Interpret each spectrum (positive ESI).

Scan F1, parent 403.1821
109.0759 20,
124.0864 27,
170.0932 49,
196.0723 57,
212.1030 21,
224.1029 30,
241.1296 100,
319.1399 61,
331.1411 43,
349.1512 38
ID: Ion C16H27N4O8+, likely [M+H]+ of C16H26N4O8; structure open. Retention 0.3 min.
Possible structures for C16H26N4O8 [M+H]+ (probability): Cn1cncc1CC(NC(=O)CCNCC(=O)C(O)C(O)C(O)CO)C(=O)O (in silico) (0.23); not listed (0.77)

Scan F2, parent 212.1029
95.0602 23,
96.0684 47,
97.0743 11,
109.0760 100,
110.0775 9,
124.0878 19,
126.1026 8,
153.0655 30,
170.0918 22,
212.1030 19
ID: Ion formula C9H14N3O3+; adduct and structure open. Class: Carboxylic acids and derivatives. May be an in-source fragment of F1. Retention 0.3 min.

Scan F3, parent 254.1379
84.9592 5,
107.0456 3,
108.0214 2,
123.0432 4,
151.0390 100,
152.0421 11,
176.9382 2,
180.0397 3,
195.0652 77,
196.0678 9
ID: Ion C13H20NO4+, likely [M]+ of C13H20NO4; structure open. Class: Benzene and substituted derivatives. Retention 1.4 min.
Possible structures for C13H20NO4 [M]+ (probability): 2-(4-hydroxy-3-methoxybenzoyl)oxyethyl-trimethylazanium, COc1cc(C(=O)OCC[N+](C)(C)C)ccc1O (in silico) (0.19); not listed (0.81)

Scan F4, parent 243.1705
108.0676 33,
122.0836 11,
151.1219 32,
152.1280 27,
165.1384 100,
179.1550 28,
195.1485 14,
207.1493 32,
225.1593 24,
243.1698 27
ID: Ion C12H23N2O3+, likely [M+H]+ of C12H22N2O3; structure open. Retention 1.8 min.

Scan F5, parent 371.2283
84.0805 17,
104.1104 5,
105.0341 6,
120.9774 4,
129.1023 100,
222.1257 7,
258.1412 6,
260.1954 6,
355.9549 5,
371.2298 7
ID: Ion formula C17H31N4O5+; adduct and structure open. Retention 2.9 min.
Possible structures (probability): Glu-Lys-Leu, CC(C)CC(NC(=O)C(CCCCN)NC(=O)C(N)CCC(=O)O)C(=O)O as [M+H-H2O]+ (0.06); CC(C)CC(NC(=O)C(CCCCN)NC(=O)C1CCC(=O)N1)C(=O)O as [M+H]+ (in silico) (0.04); Glu-Lys-Ile, CCC(C)C(NC(=O)C(CCCCN)NC(=O)C(N)CCC(=O)O)C(=O)O as [M+H-H2O]+ (0.04); not listed (0.86)

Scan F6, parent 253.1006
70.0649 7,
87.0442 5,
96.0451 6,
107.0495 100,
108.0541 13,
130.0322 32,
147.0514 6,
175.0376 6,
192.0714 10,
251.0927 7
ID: Ion C12H17N2O2S+, likely [M+H]+ of C12H16N2O2S; structure open. Retention 3.1 min.

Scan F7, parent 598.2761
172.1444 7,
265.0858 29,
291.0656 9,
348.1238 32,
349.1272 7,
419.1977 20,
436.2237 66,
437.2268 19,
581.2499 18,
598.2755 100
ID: Ion C31H40N3O9+, likely [M+H]+ of C31H39N3O9; structure open. Class: Organooxygen compounds. Retention 3.1 min.
Possible structures for C31H39N3O9 [M+H]+ (probability): O=C1C=Cc2ccc(OC3OC(CO)C(O)C(O)C3O)c(c2)Oc2ccc(cc2)C=CC(=O)NCCCNCCCCN1 (0.46); O=C1C=Cc2ccc(cc2)Oc2cc(ccc2OC2OC(CO)C(O)C(O)C2O)C=CC(=O)NCCCNCCCCN1 (in silico) (0.06); not listed (0.48)

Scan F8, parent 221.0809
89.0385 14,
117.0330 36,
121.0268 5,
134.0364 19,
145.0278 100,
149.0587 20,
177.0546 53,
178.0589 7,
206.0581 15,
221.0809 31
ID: Ion formula C12H13O4+; adduct and structure open. Class: Cinnamic acids and derivatives. Retention 3.3 min.

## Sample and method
Source given for the study: food metagenome
Acquired on: maXis
Preparation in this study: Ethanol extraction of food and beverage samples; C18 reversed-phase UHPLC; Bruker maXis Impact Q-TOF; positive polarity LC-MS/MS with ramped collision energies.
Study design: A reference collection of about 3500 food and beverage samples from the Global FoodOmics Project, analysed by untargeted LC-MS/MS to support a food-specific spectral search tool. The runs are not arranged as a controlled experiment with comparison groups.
Extract: ethanol
Method: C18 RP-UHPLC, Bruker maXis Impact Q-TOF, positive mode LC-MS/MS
Material: food and beverage
Dataset: Global Foodomics dataset 3500
